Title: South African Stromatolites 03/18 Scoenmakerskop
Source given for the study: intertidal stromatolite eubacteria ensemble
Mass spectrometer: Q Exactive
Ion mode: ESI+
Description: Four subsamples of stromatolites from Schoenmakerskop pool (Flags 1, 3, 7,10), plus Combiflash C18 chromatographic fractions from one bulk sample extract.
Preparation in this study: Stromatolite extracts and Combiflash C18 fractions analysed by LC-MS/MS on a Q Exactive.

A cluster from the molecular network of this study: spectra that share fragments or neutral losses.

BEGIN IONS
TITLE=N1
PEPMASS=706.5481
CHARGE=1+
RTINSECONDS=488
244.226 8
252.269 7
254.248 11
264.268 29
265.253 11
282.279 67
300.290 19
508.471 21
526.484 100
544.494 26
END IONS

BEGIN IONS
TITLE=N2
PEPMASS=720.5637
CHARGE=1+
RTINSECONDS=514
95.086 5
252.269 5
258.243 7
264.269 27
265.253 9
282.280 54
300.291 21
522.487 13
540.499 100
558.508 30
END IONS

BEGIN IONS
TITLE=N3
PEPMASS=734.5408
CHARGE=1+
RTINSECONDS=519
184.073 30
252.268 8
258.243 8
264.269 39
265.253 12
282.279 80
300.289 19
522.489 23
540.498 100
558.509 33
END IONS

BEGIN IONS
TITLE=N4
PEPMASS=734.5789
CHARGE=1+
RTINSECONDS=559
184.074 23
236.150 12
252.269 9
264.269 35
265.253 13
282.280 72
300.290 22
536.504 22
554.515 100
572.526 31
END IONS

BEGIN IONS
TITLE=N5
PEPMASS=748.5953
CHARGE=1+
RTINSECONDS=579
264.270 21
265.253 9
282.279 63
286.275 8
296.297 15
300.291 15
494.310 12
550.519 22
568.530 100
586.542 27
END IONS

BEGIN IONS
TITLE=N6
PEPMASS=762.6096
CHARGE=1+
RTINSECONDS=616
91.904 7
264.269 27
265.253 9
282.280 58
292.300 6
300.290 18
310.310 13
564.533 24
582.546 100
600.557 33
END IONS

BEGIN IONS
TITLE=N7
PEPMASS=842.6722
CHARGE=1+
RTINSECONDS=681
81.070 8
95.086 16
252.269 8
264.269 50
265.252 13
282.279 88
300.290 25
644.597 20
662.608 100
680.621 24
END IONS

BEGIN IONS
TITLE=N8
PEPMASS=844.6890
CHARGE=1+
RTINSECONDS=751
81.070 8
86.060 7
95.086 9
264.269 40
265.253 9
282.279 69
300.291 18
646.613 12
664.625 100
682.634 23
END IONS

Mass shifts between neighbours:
N2 vs N1: delta m/z 14.016, +CH2
N5 vs N1: delta m/z 42.047, +C3H6
N6 vs N1: delta m/z 56.062, +C4H8
N7 vs N2: delta m/z 122.108, +C9H14
N3 vs N2: delta m/z 13.977, +O -H2
N4 vs N2: delta m/z 14.015, +CH2
N8 vs N2: delta m/z 124.125, +C9H16

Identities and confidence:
N1: Fragment formulas: 544.494 C32H66NO5+, 526.484 C32H64NO4+, 508.471 C32H62NO3+, 300.290 C18H38NO2+, 282.279 C18H36NO+, 264.268 C18H34N+. Likely formula C38H75NO10 ([M+H]+, ion C38H76NO10+). Class: Sphingolipids.
N2: Likely formula C39H77NO10 ([M+H]+, ion C39H78NO10+). Class: Sphingolipids.
N5: Likely formula C41H81NO10 ([M+H]+, ion C41H82NO10+). Class: Sphingolipids.
N6: Likely formula C42H83NO10 ([M+H]+, ion C42H84NO10+). Class: Sphingolipids.
N7: Peaks explained: 662.608 C42H80NO4+, 282.279 C18H36NO+. Likely formula C48H91NO10 ([M+H]+, ion C48H92NO10+). Class: Sphingolipids.
N3: Peaks explained: 558.509 C33H68NO5+, 540.498 C33H66NO4+, 522.489 C33H64NO3+, 300.289 C18H38NO2+, 282.279 C18H36NO+, 264.269 C18H34N+. Likely formula C39H75NO11 ([M+H]+, ion C39H76NO11+).
N4: Likely formula C40H79NO10 ([M+H]+, ion C40H80NO10+).
N8: Likely formula C48H93NO10 ([M+H]+, ion C48H94NO10+).
